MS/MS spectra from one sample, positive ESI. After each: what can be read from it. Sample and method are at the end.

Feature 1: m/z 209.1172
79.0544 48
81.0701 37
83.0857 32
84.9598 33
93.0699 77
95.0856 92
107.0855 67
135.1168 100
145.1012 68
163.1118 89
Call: Level 3: related to the [M+H]+ ion of Dihydroactinidiolide, CC1(C)CCCC2(C)OC(=O)C=C12, with +CO (+27.9949 Da). Likely C12H16O3, observed as [M+H]+. The scaffold is a hypothesis. Observed at 200 s.
Peak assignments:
79.0544: C6H7+ (C6H10O3 lost)
81.0701: C6H9+ (C6H8O3 lost)
93.0699: C7H9+ (C5H8O3 lost)
95.0856: C7H11+ (C5H6O3 lost)
107.0855: C8H11+ (C4H6O3 lost)
135.1168: C10H15+ (C2H2O3 lost)
145.1012: C11H13+ (CH2O2 + H2O lost)
163.1118: C11H15O+ (CH2O2 lost)

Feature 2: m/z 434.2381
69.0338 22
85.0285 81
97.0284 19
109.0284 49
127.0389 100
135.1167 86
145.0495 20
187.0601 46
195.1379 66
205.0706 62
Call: C20H36NO9+; most likely C20H32O9 as [M+NH4]+. No structure assigned. (p = 1.00). Observed at 203 s.
Peak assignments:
69.0338: C4H5O+
85.0285: C4H5O2+
97.0284: C5H5O2+
109.0284: C6H5O2+
127.0389: C6H7O3+
135.1167: C10H15+
145.0495: C6H9O4+
187.0601: C8H11O5+
195.1379: C12H19O2+
205.0706: C8H13O6+

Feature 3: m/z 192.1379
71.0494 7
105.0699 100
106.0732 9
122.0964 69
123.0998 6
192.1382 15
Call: C12H18NO+; most likely C12H17NO as [M+H]+. No structure assigned. (p = 0.99). Observed at 206 s.
Candidates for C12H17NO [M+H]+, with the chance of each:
24% N-Phenethylisobutyramide, CC(C)C(=O)NCCc1ccccc1
13% C4 0 N-Acyl 2-phenylethylamine, CCCC(=O)NCCc1ccccc1
63% something else
Peak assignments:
71.0494: C4H7O+ (C8H11N lost)
105.0699: C8H9+ (C4H9NO lost)
122.0964: C8H12N+ (C4H6O lost)
192.1382: C12H18NO+ (precursor)

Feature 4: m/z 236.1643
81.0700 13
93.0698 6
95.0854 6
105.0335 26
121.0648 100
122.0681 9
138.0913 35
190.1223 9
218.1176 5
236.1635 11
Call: [M+H]+ of C14H21NO2; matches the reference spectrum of O=C(CCCCC)NCCc1ccc(O)cc1. Observed at 207 s.
Peak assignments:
81.0700: C6H9+ (C8H13NO2 lost)
93.0698: C7H9+ (C7H13NO2 lost)
95.0854: C7H11+ (C7H11NO2 lost)
105.0335: C7H5O+ (C7H17NO lost)
121.0648: C8H9O+ (piece *CCc1ccc(O)cc1)
138.0913: C8H12NO+ (C6H10O lost)
190.1223: C12H16NO+ (C2H6O lost)
236.1635: C14H22NO2+ (precursor)

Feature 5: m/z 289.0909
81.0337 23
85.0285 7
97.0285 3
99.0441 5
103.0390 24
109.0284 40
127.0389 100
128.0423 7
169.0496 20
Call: Ion formula C12H17O8+; adduct and structure open. (p = 1.00). Observed at 214 s.
Peak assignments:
81.0337: C5H5O+
85.0285: C4H5O2+
99.0441: C5H7O2+ (C7H10O6 lost)
103.0390: C4H7O3+ (C8H10O5 lost)
109.0284: C6H5O2+ (C6H12O6 lost)
127.0389: C6H7O3+ (C6H10O5 lost)
169.0496: C8H9O4+ (C4H8O4 lost)

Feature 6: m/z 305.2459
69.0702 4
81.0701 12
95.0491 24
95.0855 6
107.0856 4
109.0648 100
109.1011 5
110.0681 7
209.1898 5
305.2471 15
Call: Best ion formula, uncertain: C20H33O2+. (p = 0.85). Observed at 221 s.
Peak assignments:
81.0701: C6H9+
95.0491: C6H7O+
95.0855: C7H11+
107.0856: C8H11+ (C12H22O2 lost)
109.0648: C7H9O+ (C13H24O lost)
109.1011: C8H13+ (C12H20O2 lost)
209.1898: C14H25O+ (C6H8O lost)
305.2471: C20H33O2+ (precursor)

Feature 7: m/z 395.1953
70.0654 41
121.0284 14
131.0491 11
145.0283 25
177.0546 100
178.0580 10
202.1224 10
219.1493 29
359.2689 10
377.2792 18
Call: C23H27N2O4+; most likely C23H26N2O4 as [M+H]+. No structure assigned. (p = 0.97). Observed at 222 s.
Candidates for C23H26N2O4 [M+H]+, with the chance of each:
11% COc1cc(C=CC(=O)NCCCCNC(=O)C=Cc2ccccc2)ccc1O (in silico)
6% COc1cc(C=CC(=O)N(CCCCN)C(=O)C=Cc2ccccc2)ccc1O (in silico)
83% something else
Peak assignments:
70.0654: C4H8N+
121.0284: C7H5O2+
131.0491: C9H7O+
145.0283: C9H5O2+
177.0546: C10H9O3+
202.1224: C13H16NO+ (C10H11NO3 lost)
219.1493: C13H19N2O+ (C10H8O3 lost)

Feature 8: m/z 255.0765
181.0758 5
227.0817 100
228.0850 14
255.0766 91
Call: C14H11N2O3+; most likely C14H10N2O3 as [M+H]+. No structure assigned. (p = 0.99). Observed at 223 s.
Candidates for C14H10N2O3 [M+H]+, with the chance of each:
29% 9H-Pyrido(3,4-b)indole-3-carboxylic acid, 1-acetyl-, CC(=O)c1nc(C(=O)O)cc2c1[nH]c1ccccc12
4% 5-methyl-4-oxo-1H-1,10-phenanthroline-2-carboxylic acid, Cc1cc2cccnc2c2[nH]c(C(=O)O)cc(=O)c12
67% something else
Peak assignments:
181.0758: C12H9N2+ (C2H2O3 lost)
227.0817: C13H11N2O2+ (CO lost)
255.0766: C14H11N2O3+ (precursor)

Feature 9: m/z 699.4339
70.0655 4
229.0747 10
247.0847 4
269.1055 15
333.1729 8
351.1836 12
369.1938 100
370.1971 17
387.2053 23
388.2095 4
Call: Unknown. Observed at 227 s.

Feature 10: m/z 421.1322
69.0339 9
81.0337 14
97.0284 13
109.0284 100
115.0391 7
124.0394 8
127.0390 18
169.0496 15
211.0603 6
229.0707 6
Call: Ion formula C17H25O12+; adduct and structure open. (p = 0.93). Observed at 230 s.
Candidates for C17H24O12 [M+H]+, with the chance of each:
6% CC(=O)OCC1OC(OCCC(=O)O)C(OC(C)=O)C(OC(C)=O)C1OC(C)=O
5% COC(=O)COC1OC(COC(C)=O)C(OC(C)=O)C(OC(C)=O)C1OC(C)=O
89% something else
Peak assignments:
69.0339: C4H5O+
81.0337: C5H5O+
97.0284: C5H5O2+
109.0284: C6H5O2+
115.0391: C5H7O3+
127.0390: C6H7O3+
169.0496: C8H9O4+
211.0603: C10H11O5+
229.0707: C10H13O6+ (C7H12O6 lost)

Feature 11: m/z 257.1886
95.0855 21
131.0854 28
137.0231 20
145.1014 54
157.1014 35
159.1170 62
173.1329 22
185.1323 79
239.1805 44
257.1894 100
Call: Ion formula C18H25O+; adduct and structure open. (p = 1.00). Observed at 233 s.
Peak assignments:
95.0855: C7H11+ (C11H14O lost)
131.0854: C10H11+ (C8H14O lost)
145.1014: C11H13+ (C7H12O lost)
157.1014: C12H13+ (C6H12O lost)
159.1170: C12H15+ (C6H10O lost)
173.1329: C13H17+ (C5H8O lost)
185.1323: C14H17+ (C4H8O lost)
239.1805: C18H23+ (H2O lost)
257.1894: C18H25O+ (precursor)

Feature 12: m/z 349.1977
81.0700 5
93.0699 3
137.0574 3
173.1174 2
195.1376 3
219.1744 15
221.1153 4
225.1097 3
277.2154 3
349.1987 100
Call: C18H30NaO5+; most likely C18H30O5 as [M+Na]+. No structure assigned. (p = 0.92). Observed at 238 s.
Peak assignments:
81.0700: C6H9+
93.0699: C7H9+
137.0574: C6H10NaO2+
173.1174: C9H17O3+ (C9H13NaO2 lost)
195.1376: C12H19O2+ (C6H11NaO3 lost)
219.1744: C15H23O+ (C3H7NaO4 lost)
221.1153: C11H18NaO3+ (C7H12O2 lost)
225.1097: C10H18NaO4+ (C8H12O lost)
349.1987: C18H30NaO5+ (precursor)

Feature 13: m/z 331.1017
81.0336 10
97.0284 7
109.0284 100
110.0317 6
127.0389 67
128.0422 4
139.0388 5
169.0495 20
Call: Ion formula C14H19O9+; adduct and structure open. Likely class: Carboxylic acids and derivatives. (p = 1.00). Observed at 244 s.
Candidates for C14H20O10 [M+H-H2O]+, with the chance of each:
18% CC(=O)OCC1OC(O)C(OC(C)=O)C(OC(C)=O)C1OC(C)=O
82% something else
Peak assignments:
81.0336: C5H5O+
97.0284: C5H5O2+
109.0284: C6H5O2+
127.0389: C6H7O3+
139.0388: C7H7O3+ (C7H12O6 lost)
169.0495: C8H9O4+ (C6H10O5 lost)

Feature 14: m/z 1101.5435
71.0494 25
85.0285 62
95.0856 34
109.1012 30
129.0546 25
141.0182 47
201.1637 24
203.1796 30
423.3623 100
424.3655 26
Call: Ion formula C54H85O23+; adduct and structure open. Likely class: Prenol lipids. (p = 0.92). Observed at 247 s.
Peak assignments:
71.0494: C4H7O+
85.0285: C4H5O2+
95.0856: C7H11+
109.1012: C8H13+
129.0546: C6H9O3+
141.0182: C6H5O4+
201.1637: C15H21+
203.1796: C15H23+
423.3623: C30H47O+

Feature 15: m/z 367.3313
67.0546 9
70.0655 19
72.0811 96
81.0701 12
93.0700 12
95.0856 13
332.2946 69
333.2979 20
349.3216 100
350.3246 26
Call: Ion formula C22H43N2O2+; adduct and structure open. (p = 0.99). Observed at 249 s.
Peak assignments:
67.0546: C5H7+
70.0655: C4H8N+
72.0811: C4H10N+
81.0701: C6H9+
93.0700: C7H9+
95.0856: C7H11+
332.2946: C22H38NO+ (H2O + NH3 lost)
349.3216: C22H41N2O+ (H2O lost)

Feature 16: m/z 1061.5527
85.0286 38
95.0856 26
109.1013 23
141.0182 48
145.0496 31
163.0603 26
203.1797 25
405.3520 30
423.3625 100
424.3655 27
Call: Ion formula C52H85O22+; adduct and structure open. (p = 1.00). Observed at 252 s.
Peak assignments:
85.0286: C4H5O2+
95.0856: C7H11+
109.1013: C8H13+
141.0182: C6H5O4+
145.0496: C6H9O4+
163.0603: C6H11O5+
203.1797: C15H23+
405.3520: C30H45+
423.3625: C30H47O+

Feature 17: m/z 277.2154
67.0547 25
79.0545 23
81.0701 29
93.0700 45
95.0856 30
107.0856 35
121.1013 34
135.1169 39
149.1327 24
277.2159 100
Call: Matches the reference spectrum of FA 18:4: C18H28O2, ion [M+H]+. Observed at 253 s.
Peak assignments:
67.0547: C5H7+
79.0545: C6H7+ (C12H22O2 lost)
81.0701: C6H9+ (C12H20O2 lost)
93.0700: C7H9+ (C11H20O2 lost)
95.0856: C7H11+ (C11H18O2 lost)
107.0856: C8H11+ (C10H18O2 lost)
121.1013: C9H13+ (C9H16O2 lost)
135.1169: C10H15+ (C8H14O2 lost)
149.1327: C11H17+ (C7H12O2 lost)
277.2159: C18H29O2+ (precursor)

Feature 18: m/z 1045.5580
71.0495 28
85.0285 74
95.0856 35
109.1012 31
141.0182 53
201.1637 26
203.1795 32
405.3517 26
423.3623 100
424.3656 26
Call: Ion formula C52H85O21+; adduct and structure open. (p = 1.00). Observed at 254 s.
Peak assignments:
71.0495: C4H7O+
85.0285: C4H5O2+
95.0856: C7H11+
109.1012: C8H13+
141.0182: C6H5O4+
201.1637: C15H21+
203.1795: C15H23+
405.3517: C30H45+
423.3623: C30H47O+

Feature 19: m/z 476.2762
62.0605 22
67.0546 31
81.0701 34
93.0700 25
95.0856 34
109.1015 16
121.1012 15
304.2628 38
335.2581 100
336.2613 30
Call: Ion formula C23H43NO7P+; adduct and structure open. (p = 1.00). Observed at 255 s.
Peak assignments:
62.0605: C2H8NO+
67.0546: C5H7+
81.0701: C6H9+
93.0700: C7H9+
95.0856: C7H11+
109.1015: C8H13+
121.1012: C9H13+
304.2628: C20H34NO+ (C3H9O6P lost)
335.2581: C21H35O3+ (C2H8NO4P lost)

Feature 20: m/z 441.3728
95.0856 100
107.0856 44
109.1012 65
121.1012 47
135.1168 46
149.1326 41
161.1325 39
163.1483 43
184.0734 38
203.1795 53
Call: Putatively Soyaspongenol C (C30H48O2, [M+H]+): CC1(C)C=CC2(C)CCC3(C)C(=CCC4C5(C)CCC(O)C(C)(CO)C5CCC43C)C2C1. Observed at 258 s.
Peak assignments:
95.0856: C7H11+
107.0856: C8H11+
109.1012: C8H13+
121.1012: C9H13+
135.1168: C10H15+
149.1326: C11H17+
161.1325: C12H17+
163.1483: C12H19+
203.1795: C15H23+

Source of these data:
Organism or sample type: Mus musculus
MS platform: Q Exactive
Preparation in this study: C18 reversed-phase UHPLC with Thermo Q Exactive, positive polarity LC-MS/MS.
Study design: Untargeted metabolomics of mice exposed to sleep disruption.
Sample metadata: method: C18 reversed-phase UHPLC, positive mode, Q Exactive; strain: C57BL/6N; treatment: sleep disruption (group not specified)
Data set: ONR MouseStudy
Accession: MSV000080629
